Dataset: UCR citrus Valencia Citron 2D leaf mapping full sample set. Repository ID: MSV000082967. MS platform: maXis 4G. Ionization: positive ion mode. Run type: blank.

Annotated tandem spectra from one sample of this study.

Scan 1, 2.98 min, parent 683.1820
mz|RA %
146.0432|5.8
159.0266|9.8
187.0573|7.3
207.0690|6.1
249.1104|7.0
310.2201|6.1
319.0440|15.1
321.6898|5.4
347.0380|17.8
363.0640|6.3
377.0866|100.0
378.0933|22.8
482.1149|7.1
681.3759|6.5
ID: Ion formula C30H35O18+; adduct and structure open.
Peak assignments: 249.1104 C14H17O4+ | 319.0440 C15H11O8+ | 347.0380 C16H11O9+ | 377.0866 C18H17O9+

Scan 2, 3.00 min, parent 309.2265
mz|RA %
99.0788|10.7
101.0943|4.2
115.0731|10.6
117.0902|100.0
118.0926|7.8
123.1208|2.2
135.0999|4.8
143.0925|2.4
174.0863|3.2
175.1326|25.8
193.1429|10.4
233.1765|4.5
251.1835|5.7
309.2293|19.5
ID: C15H33O6+; most likely C15H32O6 as [M+H]+. No structure assigned.
Ranked candidates for C15H32O6 [M+H]+: PPG (5), CC(O)COC(C)COC(C)COC(C)COC(C)CO: 19% | OCCCOCCCOCCCOCCCOCCCO: 10% | CC(O)COCC(C)OC(C)COCC(C)OC(C)CO: 8% | CC(O)COC(C)COCC(C)OCC(C)OCC(C)O: 5% | CC(O)COCC(C)OCC(C)OCC(C)OCC(C)O (in silico): 3% | none of these: 55%
Peak assignments: 99.0788 C6H11O+ | 117.0902 C6H13O2+ | 135.0999 C6H15O3+ | 175.1326 C9H19O3+ | 193.1429 C9H21O4+ | 251.1835 C12H27O5+ loss of C3H6O | 309.2293 C15H33O6+ precursor

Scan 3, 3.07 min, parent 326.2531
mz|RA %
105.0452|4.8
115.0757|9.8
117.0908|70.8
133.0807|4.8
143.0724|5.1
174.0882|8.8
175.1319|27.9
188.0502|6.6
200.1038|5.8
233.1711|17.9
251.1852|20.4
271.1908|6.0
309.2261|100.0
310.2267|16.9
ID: C15H36NO6+; most likely C15H32O6 as [M+NH4]+. No structure assigned. Class: Organooxygen compounds.
Ranked candidates for C15H32O6 [M+NH4]+: OCCCOCCCOCCCOCCCOCCCO: 35% | PPG (5), CC(O)COC(C)COC(C)COC(C)COC(C)CO: 14% | CC(O)COCC(C)OC(C)COCC(C)OC(C)CO: 5% | none of these: 46%
Peak assignments: 115.0757 C6H11O2+ | 117.0908 C6H13O2+ | 175.1319 C9H19O3+ | 251.1852 C12H27O5+ loss of C3H9NO | 309.2261 C15H33O6+ loss of NH3

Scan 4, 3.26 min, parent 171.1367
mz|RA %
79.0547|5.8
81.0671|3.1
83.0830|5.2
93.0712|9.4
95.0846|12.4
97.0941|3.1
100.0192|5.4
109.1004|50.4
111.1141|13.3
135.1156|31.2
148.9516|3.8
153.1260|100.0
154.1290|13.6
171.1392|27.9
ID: C10H19O2+; most likely C10H18O2 as [M+H]+. No structure assigned.
Peak assignments: 79.0547 C6H7+ loss of C4H12O2 | 95.0846 C7H11+ loss of C3H8O2 | 109.1004 C8H13+ loss of C2H6O2 | 135.1156 C10H15+ loss of 2 H2O | 153.1260 C10H17O+ loss of H2O | 171.1392 C10H19O2+ precursor

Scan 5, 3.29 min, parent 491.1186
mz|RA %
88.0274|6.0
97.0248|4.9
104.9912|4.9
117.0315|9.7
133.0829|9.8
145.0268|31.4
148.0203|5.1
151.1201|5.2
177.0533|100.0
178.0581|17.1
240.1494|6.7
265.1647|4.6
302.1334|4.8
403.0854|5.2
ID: Ion formula C23H23O12+; adduct and structure open.
Peak assignments: 145.0268 C9H5O2+ | 177.0533 C10H9O3+ | 403.0854 C16H19O12+ loss of C7H4

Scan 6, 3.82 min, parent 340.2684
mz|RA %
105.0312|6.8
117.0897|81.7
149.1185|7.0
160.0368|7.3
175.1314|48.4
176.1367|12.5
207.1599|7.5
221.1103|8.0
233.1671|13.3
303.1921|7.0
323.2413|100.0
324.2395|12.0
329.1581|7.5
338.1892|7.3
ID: C16H38NO6+; most likely C16H34O6 as [M+NH4]+. No structure assigned.
Ranked candidates for C16H34O6 [M+NH4]+: COCC(C)OCC(C)OCC(C)OCC(C)OCC(C)O: 17% | COCCCOCCCOCCCOCCCOCCCO (in silico): 14% | COC(C)COC(C)COC(C)COC(C)COC(C)CO: 12% | none of these: 57%
Peak assignments: 117.0897 C6H13O2+ | 175.1314 C9H19O3+ | 207.1599 C10H23O4+ | 323.2413 C16H35O6+ loss of NH3 | 324.2395 C15H34NO6+ loss of CH4

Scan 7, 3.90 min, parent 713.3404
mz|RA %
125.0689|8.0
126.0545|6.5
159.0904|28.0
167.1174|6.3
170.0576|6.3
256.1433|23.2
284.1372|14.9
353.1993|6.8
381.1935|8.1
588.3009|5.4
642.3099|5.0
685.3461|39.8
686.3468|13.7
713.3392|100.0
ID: C37H45N8O7+; most likely C37H44N8O7 as [M+H]+. No structure assigned.
Ranked candidates for C37H44N8O7 [M+H]+: CC1NC(=O)CNC(=O)CNC(=O)C(Cc2ccccc2)NC(=O)C(Cc2c[nH]c3ccccc23)NC(=O)C2CCCN2C(=O)C2CCCN2C1=O (in silico): 21% | none of these: 79%
Peak assignments: 126.0545 C6H8NO2+ | 159.0904 C10H11N2+ | 167.1174 C9H15N2O+ | 256.1433 C15H18N3O+ | 685.3461 C36H45N8O6+ loss of CO | 713.3392 C37H45N8O7+ precursor

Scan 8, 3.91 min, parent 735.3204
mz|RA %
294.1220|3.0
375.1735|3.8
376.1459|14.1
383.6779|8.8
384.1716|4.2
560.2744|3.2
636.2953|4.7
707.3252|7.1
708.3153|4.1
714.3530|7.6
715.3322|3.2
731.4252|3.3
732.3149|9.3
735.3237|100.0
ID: C37H44N8NaO7+; most likely C37H44N8O7 as [M+Na]+. No structure assigned. This ion alone may not settle the call.
Peak assignments: 636.2953 C35H38N7O5+ loss of C2H6NNaO2 | 707.3252 C36H44N8NaO6+ loss of CO | 708.3153 C36H43N7NaO7+ loss of HCN | 735.3237 C37H44N8NaO7+ precursor

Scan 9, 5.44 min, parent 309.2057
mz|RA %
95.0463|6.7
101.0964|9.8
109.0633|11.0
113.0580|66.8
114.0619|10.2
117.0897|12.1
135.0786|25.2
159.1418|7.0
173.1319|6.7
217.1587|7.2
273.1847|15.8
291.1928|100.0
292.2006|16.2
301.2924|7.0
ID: Ion formula C18H29O4+; adduct and structure open.
Peak assignments: 101.0964 C6H13O+ | 109.0633 C7H9O+ | 113.0580 C6H9O2+ | 117.0897 C6H13O2+ | 173.1319 C13H17+ | 217.1587 C15H21O+ loss of C3H8O3 | 273.1847 C18H25O2+ loss of 2 H2O | 291.1928 C18H27O3+ loss of H2O

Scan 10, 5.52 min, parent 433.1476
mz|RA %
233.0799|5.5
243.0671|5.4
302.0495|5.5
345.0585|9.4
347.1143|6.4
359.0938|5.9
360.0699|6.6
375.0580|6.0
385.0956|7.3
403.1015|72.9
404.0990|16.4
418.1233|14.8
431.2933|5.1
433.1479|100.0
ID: C22H25O9+; most likely C22H24O9 as [M+H]+. No structure assigned.
Peak assignments: 233.0799 C13H13O4+ | 345.0585 C17H13O8+ loss of C5H12O | 347.1143 C18H19O7+ loss of C4H6O2 | 403.1015 C20H19O9+ loss of C2H6 | 433.1479 C22H25O9+ precursor

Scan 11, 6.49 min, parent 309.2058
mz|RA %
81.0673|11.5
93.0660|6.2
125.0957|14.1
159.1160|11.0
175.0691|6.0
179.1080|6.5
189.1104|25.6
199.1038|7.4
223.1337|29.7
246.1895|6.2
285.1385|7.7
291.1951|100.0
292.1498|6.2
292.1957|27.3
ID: Ion formula C18H29O4+; adduct and structure open.
Ranked candidates for C18H28O4 [M+H]+: C=CCC1OC2OC3(C)CCC4C(C)CCC(C1C)C24OO3: 14% | none of these: 86%
Peak assignments: 125.0957 C8H13O+ | 159.1160 C12H15+ | 189.1104 C9H17O4+ | 223.1337 C13H19O3+ loss of C5H10O | 291.1951 C18H27O3+ loss of H2O

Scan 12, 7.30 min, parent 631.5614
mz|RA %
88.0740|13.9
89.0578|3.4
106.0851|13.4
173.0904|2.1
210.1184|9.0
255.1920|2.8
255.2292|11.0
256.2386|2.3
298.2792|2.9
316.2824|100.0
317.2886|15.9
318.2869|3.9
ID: Ion formula C36H75N2O6+; adduct and structure open.
Peak assignments: 106.0851 C4H12NO2+ | 255.2292 C16H31O2+ | 316.2824 C18H38NO3+

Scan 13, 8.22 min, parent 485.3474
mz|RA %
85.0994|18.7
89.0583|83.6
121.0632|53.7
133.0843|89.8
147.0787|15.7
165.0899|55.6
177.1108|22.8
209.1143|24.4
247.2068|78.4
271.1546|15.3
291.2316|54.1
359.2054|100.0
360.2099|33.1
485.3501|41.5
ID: C27H49O7+; most likely C27H48O7 as [M+H]+. No structure assigned.
Ranked candidates for C27H48O7 [M+H]+: CCCCCCC(C)(C)c1ccc(OCCOCCOCCOCCOCCOCCO)cc1: 26% | CCCCCCCCCc1ccc(OCCOCCOCCOCCOCCOCCO)cc1: 5% | none of these: 69%
Peak assignments: 121.0632 C8H9O+ | 147.0787 C10H11O+ | 165.0899 C10H13O2+ | 247.2068 C17H27O+ | 271.1546 C14H23O5+ | 291.2316 C19H31O2+ | 359.2054 C18H31O7+ | 485.3501 C27H49O7+ precursor

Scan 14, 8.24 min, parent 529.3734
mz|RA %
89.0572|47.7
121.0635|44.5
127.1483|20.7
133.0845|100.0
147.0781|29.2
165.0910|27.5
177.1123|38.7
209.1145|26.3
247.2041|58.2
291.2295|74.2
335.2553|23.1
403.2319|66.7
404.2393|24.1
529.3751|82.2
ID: C29H53O8+; most likely C29H52O8 as [M+H]+. No structure assigned.
Ranked candidates for C29H52O8 [M+H]+: CCCCCCC(C)(C)c1ccc(OCCOCCOCCOCCOCCOCCOCCO)cc1: 9% | CCCCCCCCCc1ccc(OCCOCCOCCOCCOCCOCCOCCO)cc1: 8% | none of these: 83%
Peak assignments: 121.0635 C8H9O+ | 127.1483 C9H19+ | 165.0910 C10H13O2+ | 247.2041 C17H27O+ | 291.2295 C19H31O2+ | 335.2553 C21H35O3+ | 403.2319 C20H35O8+ | 529.3751 C29H53O8+ precursor

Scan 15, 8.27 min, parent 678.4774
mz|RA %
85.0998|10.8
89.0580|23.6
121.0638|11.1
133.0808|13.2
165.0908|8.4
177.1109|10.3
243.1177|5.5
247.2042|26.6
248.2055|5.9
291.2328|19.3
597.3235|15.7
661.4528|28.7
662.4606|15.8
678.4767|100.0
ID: C35H68NO11+; most likely C35H64O11 as [M+NH4]+. No structure assigned.
Ranked candidates for C35H64O11 [M+NH4]+: CCCCCCCCCc1ccc(OCCOCCOCCOCCOCCOCCOCCOCCOCCOCCO)cc1: 44% | CCCCCCCCCc1ccccc1OCCOCCOCCOCCOCCOCCOCCOCCOCCOCCO: 7% | CC(C)CCCCCCc1ccc(OCCOCCOCCOCCOCCOCCOCCOCCOCCOCCO)cc1: 5% | CC(C)C(C)CC(C)(C)c1ccc(OCCOCCOCCOCCOCCOCCOCCOCCOCCOCCO)cc1: 4% | CC(C)CC(C)CC(C)c1ccc(OCCOCCOCCOCCOCCOCCOCCOCCOCCOCCO)cc1: 4% | none of these: 36%
Peak assignments: 85.0998 C6H13+ | 121.0638 C8H9O+ | 165.0908 C10H13O2+ | 177.1109 C8H17O4+ | 243.1177 C19H15+ | 247.2042 C17H27O+ | 291.2328 C19H31O2+ | 661.4528 C35H65O11+ loss of NH3 | 678.4767 C35H68NO11+ precursor

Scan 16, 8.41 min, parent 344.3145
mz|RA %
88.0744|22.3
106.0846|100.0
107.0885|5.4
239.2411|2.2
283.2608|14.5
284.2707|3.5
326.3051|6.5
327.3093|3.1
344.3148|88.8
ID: Ion formula C20H42NO3+; adduct and structure open.
Peak assignments: 88.0744 C4H10NO+ | 106.0846 C4H12NO2+ | 283.2608 C18H35O2+ loss of C2H7NO | 326.3051 C20H40NO2+ loss of H2O | 344.3148 C20H42NO3+ precursor

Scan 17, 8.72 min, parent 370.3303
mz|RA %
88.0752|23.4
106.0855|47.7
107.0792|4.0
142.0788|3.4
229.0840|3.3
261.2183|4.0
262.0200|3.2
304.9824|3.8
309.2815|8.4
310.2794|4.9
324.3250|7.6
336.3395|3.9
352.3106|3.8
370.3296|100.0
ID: Ion formula C22H44NO3+; adduct and structure open.
Peak assignments: 88.0752 C4H10NO+ | 106.0855 C4H12NO2+ | 324.3250 C21H42NO+ loss of CH2O2 | 370.3296 C22H44NO3+ precursor

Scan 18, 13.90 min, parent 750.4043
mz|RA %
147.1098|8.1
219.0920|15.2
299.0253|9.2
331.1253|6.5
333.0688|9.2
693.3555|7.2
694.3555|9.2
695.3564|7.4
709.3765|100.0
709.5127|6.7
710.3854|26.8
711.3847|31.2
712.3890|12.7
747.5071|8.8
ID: The ion is best explained as C42H50F2N9O2+.
Peak assignments: 695.3564 C39H45F2N8O2+ loss of C3H5N | 709.3765 C40H47F2N8O2+ loss of C2H3N
